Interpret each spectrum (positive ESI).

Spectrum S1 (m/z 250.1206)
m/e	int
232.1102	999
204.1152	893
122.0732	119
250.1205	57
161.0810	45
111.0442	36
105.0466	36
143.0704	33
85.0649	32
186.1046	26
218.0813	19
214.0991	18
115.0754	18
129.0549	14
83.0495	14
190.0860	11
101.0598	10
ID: C11H21ClNO3+; most likely C11H20ClNO3 as [M+H]+. No structure assigned. Likely class: Fatty Acyls. Retention 5.8 min.
Ranked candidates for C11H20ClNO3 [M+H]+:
- O=C(O)CCCCC(=O)NCCCCCCl (in silico): 0.21
- something else: 0.79
Assigned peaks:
- 250.1205 C11H21ClNO3+ precursor
- 232.1102 C11H19ClNO2+ (loss of H2O)
- 204.1152 C10H19ClNO+ (loss of CH2O2)
- 122.0732 C5H13ClN+

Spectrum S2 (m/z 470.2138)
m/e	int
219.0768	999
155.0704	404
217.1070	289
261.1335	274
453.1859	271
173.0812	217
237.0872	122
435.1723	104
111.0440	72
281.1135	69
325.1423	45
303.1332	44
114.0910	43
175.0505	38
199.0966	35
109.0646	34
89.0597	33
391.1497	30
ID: Composition C21H32N3O9+; not identified further. Retention 7.5 min.
Assigned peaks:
- 453.1859 C21H29N2O9+ (loss of NH3)
- 281.1135 C13H17N2O5+
- 261.1335 C12H21O6+
- 237.0872 C11H13N2O4+
- 219.0768 C11H11N2O3+
- 217.1070 C10H17O5+
- 173.0812 C8H13O4+
- 155.0704 C8H11O3+
- 114.0910 C6H12NO+
- 111.0440 C6H7O2+

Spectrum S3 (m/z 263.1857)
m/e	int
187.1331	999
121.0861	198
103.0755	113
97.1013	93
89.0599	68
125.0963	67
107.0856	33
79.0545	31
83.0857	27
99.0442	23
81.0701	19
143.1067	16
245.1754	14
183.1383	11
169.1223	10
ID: C13H27O5+; most likely C13H26O5 as [M+H]+. No structure assigned. Retention 6.4 min.
Ranked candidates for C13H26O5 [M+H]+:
- COCCOCCOC(=O)CCCCCCCO (in silico): 0.17
- something else: 0.83
Assigned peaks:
- 187.1331 C10H19O3+ (loss of C3H8O2)
- 125.0963 C8H13O+
- 121.0861 C5H13O3+
- 103.0755 C5H11O2+
- 97.1013 C7H13+
- 89.0599 C4H9O2+

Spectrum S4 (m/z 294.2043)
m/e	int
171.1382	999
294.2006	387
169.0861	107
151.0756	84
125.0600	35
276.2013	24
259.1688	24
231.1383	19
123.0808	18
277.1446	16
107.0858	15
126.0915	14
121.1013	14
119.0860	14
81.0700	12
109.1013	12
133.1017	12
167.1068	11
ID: C15H29NNaO3+; most likely C15H29NO3 as [M+Na]+. No structure assigned. This ion alone may not settle the call. Retention 8.9 min.
Assigned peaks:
- 171.1382 C10H19O2+
- 169.0861 C9H13O3+
- 151.0756 C9H11O2+

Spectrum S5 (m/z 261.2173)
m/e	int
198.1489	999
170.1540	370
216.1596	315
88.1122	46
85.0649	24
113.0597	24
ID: Composition C13H29N2O3+; not identified further. Retention 5.8 min.
Assigned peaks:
- 216.1596 C11H22NO3+ (loss of C2H7N)
- 198.1489 C11H20NO2+ (loss of C2H9NO)
- 170.1540 C10H20NO+ (loss of C3H9NO2)
- 88.1122 C5H14N+

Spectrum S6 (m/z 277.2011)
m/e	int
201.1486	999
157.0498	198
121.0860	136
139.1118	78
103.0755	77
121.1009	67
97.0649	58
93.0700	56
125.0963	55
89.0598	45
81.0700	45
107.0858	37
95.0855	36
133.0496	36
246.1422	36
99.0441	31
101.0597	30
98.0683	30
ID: C14H29O5+; most likely C14H28O5 as [M+H]+. No structure assigned. Retention 7.3 min.
Ranked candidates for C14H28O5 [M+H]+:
- COCCOCCOC(=O)CCCCCCCCO (in silico): 0.13
- something else: 0.87
Assigned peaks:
- 201.1486 C11H21O3+ (loss of C3H8O2)
- 139.1118 C9H15O+
- 125.0963 C8H13O+
- 121.1009 C9H13+
- 121.0860 C5H13O3+
- 103.0755 C5H11O2+
- 97.0649 C6H9O+
- 93.0700 C7H9+
- 89.0598 C4H9O2+
- 81.0700 C6H9+

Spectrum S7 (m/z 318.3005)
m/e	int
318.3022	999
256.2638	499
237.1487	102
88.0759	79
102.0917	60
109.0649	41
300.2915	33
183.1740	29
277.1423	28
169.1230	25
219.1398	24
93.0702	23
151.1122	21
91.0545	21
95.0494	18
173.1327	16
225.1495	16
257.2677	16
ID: Composition C18H40NO3+; not identified further. Retention 8.6 min.
Assigned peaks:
- 318.3022 C18H40NO3+ precursor
- 256.2638 C16H34NO+ (loss of C2H6O2)
- 169.1230 C10H17O2+
- 151.1122 C10H15O+
- 109.0649 C7H9O+
- 93.0702 C7H9+
- 91.0545 C7H7+

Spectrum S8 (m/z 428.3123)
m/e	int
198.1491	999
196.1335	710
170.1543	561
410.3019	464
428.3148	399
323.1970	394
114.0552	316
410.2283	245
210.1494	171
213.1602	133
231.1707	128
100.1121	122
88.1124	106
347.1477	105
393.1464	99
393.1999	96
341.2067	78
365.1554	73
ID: C22H42N3O5+; most likely C22H41N3O5 as [M+H]+. No structure assigned. Retention 6.2 min.
Assigned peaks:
- 428.3148 C22H42N3O5+ precursor
- 410.3019 C22H40N3O4+ (loss of H2O)
- 341.2067 C17H29N2O5+ (loss of C5H13N)
- 231.1707 C11H23N2O3+
- 213.1602 C11H21N2O2+
- 210.1494 C12H20NO2+
- 198.1491 C11H20NO2+
- 196.1335 C11H18NO2+
- 170.1543 C10H20NO+
- 114.0552 C5H8NO2+
- 100.1121 C6H14N+
- 88.1124 C5H14N+

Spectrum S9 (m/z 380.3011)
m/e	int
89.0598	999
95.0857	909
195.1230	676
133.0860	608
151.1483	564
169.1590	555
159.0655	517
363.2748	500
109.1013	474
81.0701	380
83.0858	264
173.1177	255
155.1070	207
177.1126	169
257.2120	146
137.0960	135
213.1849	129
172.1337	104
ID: Composition C19H42NO6+; not identified further. Retention 8.4 min.
Assigned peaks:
- 363.2748 C19H39O6+ (loss of NH3)
- 195.1230 C8H19O5+
- 177.1126 C8H17O4+
- 173.1177 C9H17O3+
- 172.1337 C9H18NO2+
- 169.1590 C11H21O+
- 159.0655 C7H11O4+
- 155.1070 C9H15O2+
- 151.1483 C11H19+
- 137.0960 C9H13O+
- 133.0860 C6H13O3+
- 109.1013 C8H13+
- 95.0857 C7H11+
- 89.0598 C4H9O2+
- 83.0858 C6H11+
- 81.0701 C6H9+

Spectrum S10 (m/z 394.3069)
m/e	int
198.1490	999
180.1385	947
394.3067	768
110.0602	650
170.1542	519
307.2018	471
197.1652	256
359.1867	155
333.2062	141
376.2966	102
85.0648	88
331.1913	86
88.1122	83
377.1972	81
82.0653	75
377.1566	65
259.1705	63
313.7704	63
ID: Composition C22H40N3O3+; not identified further. Retention 7.3 min.
Assigned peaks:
- 394.3067 C22H40N3O3+ precursor
- 376.2966 C22H38N3O2+ (loss of H2O)
- 307.2018 C17H27N2O3+ (loss of C5H13N)
- 198.1490 C11H20NO2+
- 197.1652 C11H21N2O+
- 180.1385 C11H18NO+
- 170.1542 C10H20NO+
- 110.0602 C6H8NO+
- 88.1122 C5H14N+
- 85.0648 C5H9O+
- 82.0653 C5H8N+

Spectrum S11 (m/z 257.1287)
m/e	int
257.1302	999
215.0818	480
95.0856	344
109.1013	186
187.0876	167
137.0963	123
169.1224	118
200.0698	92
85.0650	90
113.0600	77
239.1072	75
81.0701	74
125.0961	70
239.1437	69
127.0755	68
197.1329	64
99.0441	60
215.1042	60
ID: Composition C15H17N2O2+; not identified further. Retention 9.0 min.
Assigned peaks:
- 257.1302 C15H17N2O2+ precursor
- 215.0818 C12H11N2O2+ (loss of C3H6)
- 187.0876 C11H11N2O+ (loss of C4H6O)
- 137.0963 C9H13O+
- 127.0755 C7H11O2+
- 125.0961 C8H13O+
- 113.0600 C6H9O2+
- 109.1013 C8H13+
- 99.0441 C5H7O2+
- 95.0856 C7H11+
- 85.0650 C5H9O+
- 81.0701 C6H9+

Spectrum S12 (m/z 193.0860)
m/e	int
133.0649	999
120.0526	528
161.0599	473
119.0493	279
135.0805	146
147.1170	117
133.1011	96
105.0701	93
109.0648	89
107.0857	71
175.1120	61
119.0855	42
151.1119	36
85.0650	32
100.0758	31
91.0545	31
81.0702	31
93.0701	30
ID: Composition C11H13O3+; not identified further. Retention 6.6 min.
Assigned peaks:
- 161.0599 C10H9O2+ (loss of CH4O)
- 135.0805 C9H11O+ (loss of C2H2O2)
- 133.0649 C9H9O+ (loss of C2H4O2)
- 119.0855 C9H11+ (loss of C2H2O3)
- 119.0493 C8H7O+ (loss of C3H6O2)
- 109.0648 C7H9O+ (loss of C4H4O2)
- 107.0857 C8H11+ (loss of C3H2O3)
- 105.0701 C8H9+ (loss of C3H4O3)

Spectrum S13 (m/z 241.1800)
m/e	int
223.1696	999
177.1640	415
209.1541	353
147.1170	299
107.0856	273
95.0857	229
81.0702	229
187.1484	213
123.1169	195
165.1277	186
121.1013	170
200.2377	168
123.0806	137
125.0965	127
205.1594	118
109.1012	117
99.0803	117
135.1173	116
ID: C14H25O3+; most likely C14H24O3 as [M+H]+. No structure assigned. Retention 8.9 min.
Assigned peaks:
- 223.1696 C14H23O2+ (loss of H2O)
- 209.1541 C13H21O2+ (loss of CH4O)
- 205.1594 C14H21O+ (loss of 2 H2O)
- 187.1484 C14H19+ (loss of 3 H2O)
- 177.1640 C13H21+ (loss of CH2O2 + H2O)
- 165.1277 C11H17O+ (loss of C3H8O2)
- 147.1170 C11H15+ (loss of C3H10O3)
- 135.1173 C10H15+
- 125.0965 C8H13O+
- 123.1169 C9H15+
- 123.0806 C8H11O+
- 121.1013 C9H13+
- 109.1012 C8H13+
- 107.0856 C8H11+
- 99.0803 C6H11O+
- 95.0857 C7H11+
- 81.0702 C6H9+

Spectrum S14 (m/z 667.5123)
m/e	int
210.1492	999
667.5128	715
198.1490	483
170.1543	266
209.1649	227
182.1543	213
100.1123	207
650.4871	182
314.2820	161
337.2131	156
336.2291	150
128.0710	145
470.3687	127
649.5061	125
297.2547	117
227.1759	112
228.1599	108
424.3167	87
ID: C35H67N6O6+; most likely C35H66N6O6 as [M+H]+. No structure assigned. Retention 6.3 min.
Assigned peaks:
- 667.5128 C35H67N6O6+ precursor
- 650.4871 C35H64N5O6+ (loss of NH3)
- 424.3167 C23H42N3O4+
- 336.2291 C18H30N3O3+
- 297.2547 C17H33N2O2+
- 228.1599 C12H22NO3+
- 227.1759 C12H23N2O2+
- 210.1492 C12H20NO2+
- 209.1649 C12H21N2O+
- 198.1490 C11H20NO2+
- 182.1543 C11H20NO+
- 170.1543 C10H20NO+
- 128.0710 C6H10NO2+
- 100.1123 C6H14N+

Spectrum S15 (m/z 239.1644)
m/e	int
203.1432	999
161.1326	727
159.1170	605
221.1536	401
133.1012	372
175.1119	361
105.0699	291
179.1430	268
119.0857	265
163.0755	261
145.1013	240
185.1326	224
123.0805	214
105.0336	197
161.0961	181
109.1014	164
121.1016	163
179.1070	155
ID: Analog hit: 7-methylidene-10-oxo-4-propan-2-ylundec-5-enoic acid | C=C(C=CC(CCC(=O)O)C(C)C)CCC(C)=O | [M+H]+ | delta -14.0157 | -CH2. Likely C14H22O3, observed as [M+H]+. The formula is firmer than the structure. Retention 6.4 min.
Assigned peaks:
- 221.1536 C14H21O2+ (loss of H2O)
- 203.1432 C14H19O+ (loss of 2 H2O)
- 185.1326 C14H17+ (loss of 3 H2O)
- 179.1430 C12H19O+ (loss of C2H4O2)
- 179.1070 C11H15O2+ (loss of C3H8O)
- 175.1119 C12H15O+ (loss of C2H8O2)
- 161.1326 C12H17+ (loss of C2H6O3)
- 161.0961 C11H13O+ (loss of C3H10O2)
- 159.1170 C12H15+ (loss of C2H8O3)
- 145.1013 C11H13+ (loss of C3H10O3)
- 133.1012 C10H13+
- 123.0805 C8H11O+
- 121.1016 C9H13+
- 119.0857 C9H11+
- 109.1014 C8H13+
- 105.0699 C8H9+

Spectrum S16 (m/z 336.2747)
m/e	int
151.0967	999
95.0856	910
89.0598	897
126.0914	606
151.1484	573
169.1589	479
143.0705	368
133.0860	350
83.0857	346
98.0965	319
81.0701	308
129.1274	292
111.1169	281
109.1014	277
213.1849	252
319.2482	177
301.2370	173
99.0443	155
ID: Composition C17H38NO5+; not identified further. Retention 8.4 min.
Assigned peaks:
- 319.2482 C17H35O5+ (loss of NH3)
- 301.2370 C17H33O4+ (loss of H2O + NH3)
- 169.1589 C11H21O+
- 151.1484 C11H19+
- 151.0967 C6H15O4+
- 143.0705 C7H11O3+
- 129.1274 C8H17O+
- 111.1169 C8H15+
- 109.1014 C8H13+
- 99.0443 C5H7O2+
- 95.0856 C7H11+
- 83.0857 C6H11+
- 81.0701 C6H9+

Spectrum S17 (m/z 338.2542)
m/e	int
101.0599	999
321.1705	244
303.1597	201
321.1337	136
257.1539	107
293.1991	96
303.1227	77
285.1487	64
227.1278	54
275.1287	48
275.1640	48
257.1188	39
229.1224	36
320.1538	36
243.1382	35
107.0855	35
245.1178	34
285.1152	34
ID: C16H36NO6+; most likely C16H32O6 as [M+NH4]+. No structure assigned. Retention 6.3 min.
Assigned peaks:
- 101.0599 C5H9O2+

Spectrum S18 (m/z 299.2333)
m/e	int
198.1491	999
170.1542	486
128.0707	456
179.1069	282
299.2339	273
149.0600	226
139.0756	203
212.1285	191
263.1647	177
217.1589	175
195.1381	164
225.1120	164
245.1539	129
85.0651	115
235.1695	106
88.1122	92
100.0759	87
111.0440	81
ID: C16H31N2O3+; most likely C16H30N2O3 as [M+H]+. No structure assigned. Retention 6.4 min.
Assigned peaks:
- 299.2339 C16H31N2O3+ precursor
- 235.1695 C15H23O2+ (loss of CH8N2O)
- 217.1589 C15H21O+ (loss of CH10N2O2)
- 212.1285 C11H18NO3+ (loss of C5H13N)
- 198.1491 C11H20NO2+
- 195.1381 C12H19O2+
- 170.1542 C10H20NO+
- 149.0600 C9H9O2+
- 139.0756 C8H11O2+
- 128.0707 C6H10NO2+
- 111.0440 C6H7O2+
- 100.0759 C5H10NO+
- 88.1122 C5H14N+
- 85.0651 C5H9O+

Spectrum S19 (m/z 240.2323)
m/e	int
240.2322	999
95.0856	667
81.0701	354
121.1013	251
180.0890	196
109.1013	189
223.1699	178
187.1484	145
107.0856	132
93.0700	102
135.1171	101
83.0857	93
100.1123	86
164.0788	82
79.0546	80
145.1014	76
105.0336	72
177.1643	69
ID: Composition C15H30NO+; not identified further. Retention 8.6 min.
Assigned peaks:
- 240.2322 C15H30NO+ precursor
- 177.1643 C13H21+ (loss of C2H9NO)
- 121.1013 C9H13+
- 109.1013 C8H13+
- 107.0856 C8H11+
- 100.1123 C6H14N+
- 95.0856 C7H11+
- 93.0700 C7H9+
- 83.0857 C6H11+
- 81.0701 C6H9+
- 79.0546 C6H7+

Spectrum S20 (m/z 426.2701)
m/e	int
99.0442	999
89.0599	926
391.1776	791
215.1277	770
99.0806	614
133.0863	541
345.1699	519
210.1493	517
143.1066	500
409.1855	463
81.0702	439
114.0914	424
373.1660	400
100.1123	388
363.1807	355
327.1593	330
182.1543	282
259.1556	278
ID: Composition C19H40NO9+; not identified further. Retention 6.3 min.
Assigned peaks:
- 215.1277 C11H19O4+
- 210.1493 C12H20NO2+
- 182.1543 C11H20NO+
- 143.1066 C8H15O2+
- 133.0863 C6H13O3+
- 99.0806 C6H11O+
- 99.0442 C5H7O2+
- 89.0599 C4H9O2+
- 81.0702 C6H9+

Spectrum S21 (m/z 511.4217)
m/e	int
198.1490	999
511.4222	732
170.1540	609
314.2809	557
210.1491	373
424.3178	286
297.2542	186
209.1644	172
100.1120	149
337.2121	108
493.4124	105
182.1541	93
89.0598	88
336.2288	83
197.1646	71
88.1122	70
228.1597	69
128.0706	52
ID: C28H55N4O4+; most likely C28H54N4O4 as [M+H]+. No structure assigned. Retention 8.1 min.
Ranked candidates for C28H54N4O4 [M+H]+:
- CCCCCNC(=O)CCCCC(=O)NCCCCCCNC(=O)CCCCC(=O)NCCCCC (in silico): 0.17
- something else: 0.83
Assigned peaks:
- 511.4222 C28H55N4O4+ precursor
- 493.4124 C28H53N4O3+ (loss of H2O)
- 424.3178 C23H42N3O4+ (loss of C5H13N)
- 314.2809 C17H36N3O2+
- 297.2542 C17H33N2O2+
- 228.1597 C12H22NO3+
- 210.1491 C12H20NO2+
- 209.1644 C12H21N2O+
- 198.1490 C11H20NO2+
- 197.1646 C11H21N2O+
- 182.1541 C11H20NO+
- 170.1540 C10H20NO+
- 128.0706 C6H10NO2+
- 100.1120 C6H14N+
- 88.1122 C5H14N+

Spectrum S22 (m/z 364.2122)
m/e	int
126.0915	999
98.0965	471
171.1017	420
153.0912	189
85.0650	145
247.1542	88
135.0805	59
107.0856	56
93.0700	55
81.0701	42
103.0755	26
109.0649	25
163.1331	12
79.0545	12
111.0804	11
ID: Composition C20H30NO5+; not identified further. Retention 9.7 min.
Assigned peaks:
- 247.1542 C12H23O5+
- 171.1017 C9H15O3+
- 153.0912 C9H13O2+
- 135.0805 C9H11O+
- 107.0856 C8H11+
- 93.0700 C7H9+
- 85.0650 C5H9O+
- 81.0701 C6H9+

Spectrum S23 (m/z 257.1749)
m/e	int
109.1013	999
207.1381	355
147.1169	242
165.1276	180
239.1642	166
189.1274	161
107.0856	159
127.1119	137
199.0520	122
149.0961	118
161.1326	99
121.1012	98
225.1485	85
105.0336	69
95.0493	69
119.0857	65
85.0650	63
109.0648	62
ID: C14H25O4+; most likely C14H24O4 as [M+H]+. No structure assigned. Retention 6.9 min.
Assigned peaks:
- 239.1642 C14H23O3+ (loss of H2O)
- 225.1485 C13H21O3+ (loss of CH4O)
- 207.1381 C13H19O2+ (loss of CH6O2)
- 189.1274 C13H17O+ (loss of CH8O3)
- 165.1276 C11H17O+ (loss of C3H8O3)
- 161.1326 C12H17+ (loss of C2H8O4)
- 147.1169 C11H15+
- 127.1119 C8H15O+
- 121.1012 C9H13+
- 119.0857 C9H11+
- 109.1013 C8H13+
- 109.0648 C7H9O+
- 107.0856 C8H11+
- 105.0336 C7H5O+
- 95.0493 C6H7O+
- 85.0650 C5H9O+

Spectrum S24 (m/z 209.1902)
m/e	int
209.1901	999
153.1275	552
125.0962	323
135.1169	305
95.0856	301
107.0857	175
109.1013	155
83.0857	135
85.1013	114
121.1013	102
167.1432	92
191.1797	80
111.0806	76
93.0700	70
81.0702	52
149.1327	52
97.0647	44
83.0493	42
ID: Composition C14H25O+; not identified further. Retention 9.6 min.
Ranked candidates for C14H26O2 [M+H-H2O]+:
- 2,4,7,9-Tetramethyl-5-decyne-4,7-diol, CC(C)CC(C)(O)C#CC(C)(O)CC(C)C: 0.30
- something else: 0.70
Assigned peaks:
- 209.1901 C14H25O+ precursor
- 191.1797 C14H23+ (loss of H2O)
- 167.1432 C11H19O+ (loss of C3H6)
- 153.1275 C10H17O+ (loss of C4H8)
- 149.1327 C11H17+ (loss of C3H8O)
- 135.1169 C10H15+ (loss of C4H10O)
- 125.0962 C8H13O+ (loss of C6H12)
- 121.1013 C9H13+ (loss of C5H12O)
- 111.0806 C7H11O+ (loss of C7H14)
- 109.1013 C8H13+
- 107.0857 C8H11+
- 97.0647 C6H9O+
- 95.0856 C7H11+
- 93.0700 C7H9+
- 85.1013 C6H13+
- 83.0857 C6H11+
- 83.0493 C5H7O+
- 81.0702 C6H9+

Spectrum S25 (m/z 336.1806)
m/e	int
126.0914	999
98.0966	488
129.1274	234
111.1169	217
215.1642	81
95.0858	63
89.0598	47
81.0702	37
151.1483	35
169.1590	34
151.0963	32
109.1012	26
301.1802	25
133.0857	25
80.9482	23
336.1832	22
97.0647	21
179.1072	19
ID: Composition C18H26NO5+; not identified further. Retention 8.3 min.
Assigned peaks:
- 336.1832 C18H26NO5+ precursor
- 215.1642 C12H23O3+
- 129.1274 C8H17O+
- 111.1169 C8H15+
- 95.0858 C7H11+

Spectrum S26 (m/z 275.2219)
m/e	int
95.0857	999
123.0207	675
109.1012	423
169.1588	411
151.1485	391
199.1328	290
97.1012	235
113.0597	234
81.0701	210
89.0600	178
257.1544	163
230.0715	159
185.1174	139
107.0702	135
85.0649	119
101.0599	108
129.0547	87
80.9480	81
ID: C15H31O4+; most likely C15H30O4 as [M+H]+. No structure assigned. Retention 8.4 min.
Assigned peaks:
- 169.1588 C11H21O+
- 151.1485 C11H19+
- 129.0547 C6H9O3+
- 113.0597 C6H9O2+
- 109.1012 C8H13+
- 107.0702 C4H11O3+
- 101.0599 C5H9O2+
- 97.1012 C7H13+
- 95.0857 C7H11+
- 85.0649 C5H9O+
- 81.0701 C6H9+

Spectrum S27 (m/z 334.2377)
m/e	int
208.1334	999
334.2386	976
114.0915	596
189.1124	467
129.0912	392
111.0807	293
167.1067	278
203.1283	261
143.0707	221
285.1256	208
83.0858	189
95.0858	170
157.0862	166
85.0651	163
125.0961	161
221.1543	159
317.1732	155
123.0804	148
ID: Composition C20H32NO3+; not identified further. Retention 9.3 min.
Assigned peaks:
- 334.2386 C20H32NO3+ precursor
- 221.1543 C14H21O2+
- 208.1334 C12H18NO2+
- 167.1067 C10H15O2+
- 157.0862 C8H13O3+
- 143.0707 C7H11O3+
- 129.0912 C7H13O2+
- 125.0961 C8H13O+
- 123.0804 C8H11O+
- 114.0915 C6H12NO+
- 111.0807 C7H11O+
- 95.0858 C7H11+
- 85.0651 C5H9O+
- 83.0858 C6H11+

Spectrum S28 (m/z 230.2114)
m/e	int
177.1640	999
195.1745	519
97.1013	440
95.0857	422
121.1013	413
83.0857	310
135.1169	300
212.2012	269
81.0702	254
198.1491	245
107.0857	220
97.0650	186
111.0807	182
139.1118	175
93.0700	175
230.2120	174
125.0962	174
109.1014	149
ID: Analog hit: delta-Tridecalactone | CCCCCCCCC1CCCC(=O)O1 | [M+H]+ | delta +17.0265 | +H3N. Ion formula C13H28NO2+. The formula is firmer than the structure. Retention 7.7 min.
Assigned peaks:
- 230.2120 C13H28NO2+ precursor
- 212.2012 C13H26NO+ (loss of H2O)
- 195.1745 C13H23O+ (loss of H2O + NH3)
- 177.1640 C13H21+ (loss of 2 H2O + NH3)
- 135.1169 C10H15+ (loss of C3H13NO2)
- 125.0962 C8H13O+
- 121.1013 C9H13+
- 109.1014 C8H13+
- 107.0857 C8H11+
- 97.1013 C7H13+
- 95.0857 C7H11+
- 93.0700 C7H9+
- 83.0857 C6H11+
- 81.0702 C6H9+

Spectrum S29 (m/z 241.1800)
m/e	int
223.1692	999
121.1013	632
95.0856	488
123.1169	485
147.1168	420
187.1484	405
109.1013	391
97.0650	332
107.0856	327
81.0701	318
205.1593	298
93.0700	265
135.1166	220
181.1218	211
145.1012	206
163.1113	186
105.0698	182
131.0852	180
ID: C14H25O3+; most likely C14H24O3 as [M+H]+. No structure assigned. Retention 9.3 min.
Assigned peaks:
- 223.1692 C14H23O2+ (loss of H2O)
- 205.1593 C14H21O+ (loss of 2 H2O)
- 187.1484 C14H19+ (loss of 3 H2O)
- 181.1218 C11H17O2+ (loss of C3H8O)
- 163.1113 C11H15O+ (loss of C3H10O2)
- 147.1168 C11H15+ (loss of C3H10O3)
- 145.1012 C11H13+ (loss of C3H12O3)
- 135.1166 C10H15+
- 131.0852 C10H11+
- 123.1169 C9H15+
- 121.1013 C9H13+
- 109.1013 C8H13+
- 107.0856 C8H11+
- 105.0698 C8H9+
- 97.0650 C6H9O+
- 95.0856 C7H11+
- 93.0700 C7H9+
- 81.0701 C6H9+

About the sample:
Source given for the study: environmental samples
MS platform: Q Exactive
Sample: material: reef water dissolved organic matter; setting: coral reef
Dataset: Moorea2021 Diel PearlJam Recharge
Accession: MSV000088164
